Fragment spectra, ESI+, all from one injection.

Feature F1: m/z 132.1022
62.9295	323
64.9277	99
69.0703	50	C5H9+ loss of CH5NO2
86.0966	999	C5H12N+ loss of CH2O2
87.1000	57
103.9557	55
121.9664	325
123.9647	87
132.1023	44	C6H14NO2+ (precursor)
Assignment: Likely formula C6H13NO2 ([M+H]+, ion C6H14NO2+). Class: Carboxylic acids and derivatives. (p = 1.00). Retention time: 322 s.
Candidates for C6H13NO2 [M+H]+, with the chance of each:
- Leucine, CC(C)CC(N)C(=O)O, p=0.34
- Isoleucine, CCC(C)C(N)C(=O)O, p=0.13
- something else, p=0.53

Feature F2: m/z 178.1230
58.0656	233	C3H8N+
63.9786	43
64.9779	47
69.0466	45
73.0287	222
88.0215	105
89.0597	59
91.0543	112	C7H7+ loss of C4H9NO
96.1062	43
102.0173	47
119.0494	444	C8H7O+ loss of C3H9N
121.0651	81	C8H9O+ loss of C3H7N
141.9029	42
151.9492	41
152.8478	42
154.8252	51
155.9746	50
161.0960	49	C11H13O+ loss of NH3
178.1229	999	C11H16NO+ (precursor)
Assignment: The ion is C11H16NO+. (p = 1.00). Retention time: 322 s.
Candidates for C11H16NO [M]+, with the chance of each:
- trimethyl(phenacyl)azanium, C[N+](C)(C)CC(=O)c1ccccc1, p=0.22
- (2-formylphenyl)methyl-trimethylazanium, C[N+](C)(C)Cc1ccccc1C=O, p=0.14
- (3-formylphenyl)methyl-trimethylazanium, C[N+](C)(C)Cc1cccc(C=O)c1, p=0.10
- (4-formylphenyl)methyl-trimethylazanium, C[N+](C)(C)Cc1ccc(C=O)cc1, p=0.03
- something else, p=0.51

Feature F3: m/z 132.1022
62.9295	328
64.9277	99
69.0703	32
72.0811	21
86.0966	999	C5H12N+ loss of CH2O2
87.0441	20
87.0999	31
103.9557	92
121.9664	336
123.9647	90
132.1022	58	C6H14NO2+ (precursor)
Assignment: Likely formula C6H13NO2 ([M+H]+, ion C6H14NO2+). Class: Carboxylic acids and derivatives. (p = 1.00). Retention time: 335 s.
Candidates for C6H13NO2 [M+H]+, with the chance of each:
- Leucine, CC(C)CC(N)C(=O)O, p=0.34
- Isoleucine, CCC(C)C(N)C(=O)O, p=0.13
- something else, p=0.53

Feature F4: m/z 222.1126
58.0656	449	C3H8N+
59.0735	52
60.0812	28	C3H10N+
72.9374	47
89.0598	31
91.0544	151	C7H7+
91.8904	34
93.0700	95	C7H9+
96.9720	24
105.0338	120	C7H5O+
111.9685	26
112.9670	52
113.9640	452
119.0494	469	C8H7O+
120.0524	31
121.0651	77	C8H9O+
131.9745	60
135.0444	125	C8H7O2+ loss of C4H9NO
139.9637	46
140.9622	73
141.9590	430
155.9749	30
156.9829	36
157.9740	31
158.9726	40
159.9694	258
163.0391	104	C9H7O3+ loss of C3H9N
163.0755	57	C10H11O2+ loss of C2H5NO
164.0785	19
165.0550	160	C9H9O3+ loss of C3H7N
177.9569	39
178.1230	448	C11H16NO+ loss of CO2
179.1266	72
182.9856	41
200.9730	56
222.1127	999	C12H16NO3+ (precursor)
Assignment: The ion is C12H16NO3+. (p = 1.00). Retention time: 341 s.

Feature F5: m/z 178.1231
58.0656	177	C3H8N+
59.0495	37	C3H7O+
64.0153	42
64.0309	44	C5H4+•
73.0288	230
88.0217	93
91.0544	69	C7H7+ loss of C4H9NO
91.8905	52
106.0248	44
119.0494	434	C8H7O+ loss of C3H9N
120.0524	52
137.0965	57	C9H13O+ loss of C2H3N
178.1230	999	C11H16NO+ (precursor)
Assignment: The ion is C11H16NO+. (p = 1.00). Retention time: 343 s.
Candidates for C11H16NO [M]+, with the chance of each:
- trimethyl(phenacyl)azanium, C[N+](C)(C)CC(=O)c1ccccc1, p=0.26
- (2-formylphenyl)methyl-trimethylazanium, C[N+](C)(C)Cc1ccccc1C=O, p=0.20
- (3-formylphenyl)methyl-trimethylazanium, C[N+](C)(C)Cc1cccc(C=O)c1, p=0.13
- [(E)-2-(4-hydroxyphenyl)ethenyl]-trimethylazanium, C[N+](C)(C)C=Cc1ccc(O)cc1, p=0.12
- (4-formylphenyl)methyl-trimethylazanium, C[N+](C)(C)Cc1ccc(C=O)cc1, p=0.05
- something else, p=0.24

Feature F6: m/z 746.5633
57.0269	22
57.0704	341	C4H9+
69.0702	49	C5H9+
71.0859	332	C5H11+
73.0652	75	C4H9O+
80.1096	28
85.1014	208	C6H13+
87.0443	105	C4H7O2+
89.0599	999	C4H9O2+
90.0634	30
91.8909	99
97.1014	43	C7H13+
117.0474	29
117.0912	119	C6H13O2+
133.0863	471	C6H13O3+
159.1438	29
165.2153	28
177.1127	99	C8H17O4+
180.8364	29
221.1386	30
299.7098	29
540.0764	38
717.8598	33
723.8979	33
Assignment: Likely formula C37H76O13 ([M+NH4]+, ion C37H80NO13+). Class: Organooxygen compounds. (p = 0.96). Retention time: 352 s.
Candidates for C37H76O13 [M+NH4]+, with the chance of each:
- CCCCCCCCCCCCCOCCOCCOCCOCCOCCOCCOCCOCCOCCOCCOCCOCCO, p=0.30
- CC(C)CCCCCCCCCCOCCOCCOCCOCCOCCOCCOCCOCCOCCOCCOCCOCCO, p=0.06
- something else, p=0.64

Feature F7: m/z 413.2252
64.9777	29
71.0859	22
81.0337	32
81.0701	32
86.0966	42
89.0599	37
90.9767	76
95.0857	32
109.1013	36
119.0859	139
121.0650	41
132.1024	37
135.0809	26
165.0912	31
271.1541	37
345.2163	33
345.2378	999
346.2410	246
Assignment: Not annotated. Retention time: 360 s.

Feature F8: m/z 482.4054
57.0704	370	C4H9+
58.0738	21
64.9779	48
69.0702	34
71.0859	425	C5H11+
72.0893	27
73.0651	21
83.0858	23
85.1013	243	C6H13+
87.0442	39
89.0598	999
90.0631	28
90.9766	66
91.8916	30
99.1168	27
111.1171	30
127.1483	24
133.0863	591
134.0896	40
151.0970	28
165.0911	40
166.0945	22
177.1126	135
239.1491	26
283.1753	196	C12H27O7+
345.2381	27
346.2414	80
465.3794	72	C25H53O7+ loss of NH3
466.3833	24
Assignment: Likely formula C25H52O7 ([M+NH4]+, ion C25H56NO7+). Class: Organooxygen compounds. (p = 0.99). Retention time: 362 s.
Candidates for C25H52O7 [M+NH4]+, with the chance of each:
- CCCCCCCCCCCCCOCCOCCOCCOCCOCCOCCO, p=0.30
- CC(C)CCCCCCCCCCOCCOCCOCCOCCOCCOCCO, p=0.11
- something else, p=0.59

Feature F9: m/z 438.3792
57.0704	505	C4H9+
58.0737	30
69.0702	37
71.0859	479	C5H11+
72.0892	25
83.0857	26
85.1013	355	C6H13+
86.1047	40
87.0442	25
89.0598	999
90.0631	36
90.9768	57
91.8917	22
97.1013	33
99.1170	53	C7H15+
111.1170	51	C8H15+
113.1327	33
127.1488	20
133.0862	603
134.0897	55
151.0964	65	C6H15O4+
177.1123	89
195.1233	42	C8H19O5+
239.1491	412	C10H23O6+
240.1528	38
371.1636	23
421.3527	197	C23H49O6+ loss of NH3
422.3558	43
Assignment: Likely formula C23H48O6 ([M+NH4]+, ion C23H52NO6+). Class: Organooxygen compounds. (p = 0.98). Retention time: 362 s.
Candidates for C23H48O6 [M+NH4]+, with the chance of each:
- 2-[2-[2-[2-(2-tridecoxyethoxy)ethoxy]ethoxy]ethoxy]ethanol, CCCCCCCCCCCCCOCCOCCOCCOCCOCCO, p=0.30
- something else, p=0.70

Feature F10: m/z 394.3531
57.0704	643	C4H9+
58.0738	23
69.0702	61	C5H9+
71.0858	672	C5H11+
72.0893	32
85.1014	461	C6H13+
86.1046	55
89.0598	999
90.0632	49
93.1110	25
99.1170	42	C7H15+
107.0704	55	C4H11O3+
111.1170	32
128.9087	22
133.0862	492
151.0968	82	C6H15O4+
177.1124	98
195.1232	744	C8H19O5+
196.1264	43
283.2847	24
337.1823	47
340.9719	28
377.3263	356	C21H45O5+ loss of NH3
378.3304	99
Assignment: Likely formula C21H44O5 ([M+NH4]+, ion C21H48NO5+). Class: Organooxygen compounds. (p = 0.99). Retention time: 363 s.
Candidates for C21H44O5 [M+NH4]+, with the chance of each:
- 2-[2-[2-(2-tridecoxyethoxy)ethoxy]ethoxy]ethanol, CCCCCCCCCCCCCOCCOCCOCCOCCO, p=0.30
- 2-[2-[2-[2-(11-methyldodecoxy)ethoxy]ethoxy]ethoxy]ethanol, CC(C)CCCCCCCCCCOCCOCCOCCOCCO, p=0.05
- something else, p=0.65

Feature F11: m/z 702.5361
57.0704	249	C4H9+
71.0859	209	C5H11+
73.0651	40	C4H9O+
85.1014	159	C6H13+
87.0442	96	C4H7O2+
89.0598	999	C4H9O2+
90.0631	32
90.9767	54
111.1171	20
113.1326	25
117.0913	44	C6H13O2+
131.0707	27
133.0862	534	C6H13O3+
158.9643	29
177.1124	132	C8H17O4+
183.2110	21
226.9511	47
372.3705	20
Assignment: Likely formula C35H72O12 ([M+NH4]+, ion C35H76NO12+). Class: Organooxygen compounds. (p = 0.95). Retention time: 371 s.
Candidates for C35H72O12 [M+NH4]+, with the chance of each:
- CCCCCCCCCCCCCOCCOCCOCCOCCOCCOCCOCCOCCOCCOCCOCCO, p=0.30
- CC(C)CCCCCCCCCCOCCOCCOCCOCCOCCOCCOCCOCCOCCOCCOCCO, p=0.08
- something else, p=0.62

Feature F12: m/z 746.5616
57.0704	197	C4H9+
71.0860	175	C5H11+
73.0652	39
85.1015	155	C6H13+
87.0444	120	C4H7O2+
89.0598	999	C4H9O2+
90.0633	51
91.8744	41
91.8916	93
92.9397	36
117.0914	46	C6H13O2+
133.0862	434	C6H13O3+
177.1129	83	C8H17O4+
250.2363	44
250.2601	41
258.0536	41
361.2613	48
495.4656	53
544.3910	43
583.6287	45
642.1778	42
Assignment: Likely formula C37H76O13 ([M+NH4]+, ion C37H80NO13+). Class: Organooxygen compounds. (p = 0.95). Retention time: 373 s.
Candidates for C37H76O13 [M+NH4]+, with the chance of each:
- CCCCCCCCCCCCCOCCOCCOCCOCCOCCOCCOCCOCCOCCOCCOCCOCCO, p=0.30
- CC(C)CCCCCCCCCCOCCOCCOCCOCCOCCOCCOCCOCCOCCOCCOCCOCCO, p=0.06
- something else, p=0.64

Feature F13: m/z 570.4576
57.0704	173	C4H9+
71.0859	177	C5H11+
73.0651	25	C4H9O+
85.1013	100	C6H13+
87.0442	43	C4H7O2+
89.0598	999	C4H9O2+
90.0632	48
91.8916	21
117.0912	25	C6H13O2+
133.0862	599	C6H13O3+
134.0895	29
177.1125	124	C8H17O4+
221.1382	21	C10H21O5+
283.1751	23	C12H27O7+
371.2281	81
Assignment: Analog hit: Polidocanol | CCCCCCCCCCCCOCCOCCOCCOCCOCCOCCOCCOCCOCCO | [M+NH4]+ | delta -30.0106 | -CH2O. (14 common, 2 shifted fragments) Likely C29H60O9, observed as [M+NH4]+. The scaffold is a hypothesis. Retention time: 379 s.

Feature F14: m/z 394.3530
57.0704	198	C4H9+
71.0859	157	C5H11+
85.1013	92	C6H13+
89.0598	959
90.0632	37
107.0705	60	C4H11O3+
133.0862	527
134.0894	29
151.0967	87	C6H15O4+
177.1124	89
195.1232	999	C8H19O5+
196.1265	87
377.3263	62	C21H45O5+ loss of NH3
Assignment: Likely formula C21H44O5 ([M+NH4]+, ion C21H48NO5+). Class: Organooxygen compounds. (p = 0.99). Retention time: 384 s.
Candidates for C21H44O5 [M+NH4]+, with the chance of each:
- 2-[2-[2-(2-tridecoxyethoxy)ethoxy]ethoxy]ethanol, CCCCCCCCCCCCCOCCOCCOCCOCCO, p=0.30
- 2-[2-[2-[2-(11-methyldodecoxy)ethoxy]ethoxy]ethoxy]ethanol, CC(C)CCCCCCCCCCOCCOCCOCCOCCO, p=0.05
- something else, p=0.65

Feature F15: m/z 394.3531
57.0704	89	C4H9+
71.0859	93	C5H11+
80.9479	39
85.1014	92	C6H13+
89.0598	968
91.8907	90
91.8933	45
94.0964	42
107.0704	128	C4H11O3+
124.1604	42
133.0863	430
151.0965	94	C6H15O4+
170.8976	51
177.1124	92
191.0295	108
195.1232	999	C8H19O5+
196.1264	57
335.3141	49
Assignment: Likely formula C21H44O5 ([M+NH4]+, ion C21H48NO5+). Class: Organooxygen compounds. (p = 0.97). Retention time: 395 s.
Candidates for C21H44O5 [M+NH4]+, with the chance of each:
- 2-[2-[2-(2-tridecoxyethoxy)ethoxy]ethoxy]ethanol, CCCCCCCCCCCCCOCCOCCOCCOCCO, p=0.13
- 2-[2-[2-(2-tridecan-7-yloxyethoxy)ethoxy]ethoxy]ethanol, CCCCCCC(CCCCCC)OCCOCCOCCOCCO, p=0.06
- CCCCCCCCCCCC(C)OCCOCCOCCOCCO (in silico), p=0.04
- something else, p=0.77

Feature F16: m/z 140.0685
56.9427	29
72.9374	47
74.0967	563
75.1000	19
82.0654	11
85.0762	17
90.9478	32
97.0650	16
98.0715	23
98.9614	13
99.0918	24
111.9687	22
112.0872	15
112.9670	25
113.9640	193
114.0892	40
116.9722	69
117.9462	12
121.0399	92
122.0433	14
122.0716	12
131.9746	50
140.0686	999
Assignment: Unassigned. Retention time: 396 s.

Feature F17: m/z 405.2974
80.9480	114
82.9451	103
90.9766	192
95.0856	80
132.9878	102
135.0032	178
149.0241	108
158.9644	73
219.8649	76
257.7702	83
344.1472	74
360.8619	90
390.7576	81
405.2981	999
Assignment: Unassigned. Retention time: 400 s.

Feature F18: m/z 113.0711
56.0500	16
58.0657	120	C3H8N+ loss of C2HNO
68.0498	20	C4H6N+ loss of CH3NO
69.0451	446	C3H5N2+ loss of C2H4O
70.0484	15
70.0655	63	C4H8N+ loss of HNCO
71.0607	20	C3H7N2+ loss of C2H2O
72.0811	31
85.0762	15
86.0602	16
95.0492	14
95.0605	60	C5H7N2+ loss of H2O
96.0446	25	C5H6NO+ loss of NH3
96.0808	38
113.0712	999	C5H9N2O+ (precursor)
Assignment: Likely formula C5H8N2O ([M+H]+, ion C5H9N2O+). (p = 0.84). Retention time: 404 s.
Candidates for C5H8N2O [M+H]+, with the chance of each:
- OCCn1ccnc1, p=0.25
- something else, p=0.75

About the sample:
Organism or sample type: Homo sapiens
Mass spectrometer: Q Exactive
Study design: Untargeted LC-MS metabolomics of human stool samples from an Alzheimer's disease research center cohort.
Material: stool
Project: U19 Stanford ADRC Samples
Accession: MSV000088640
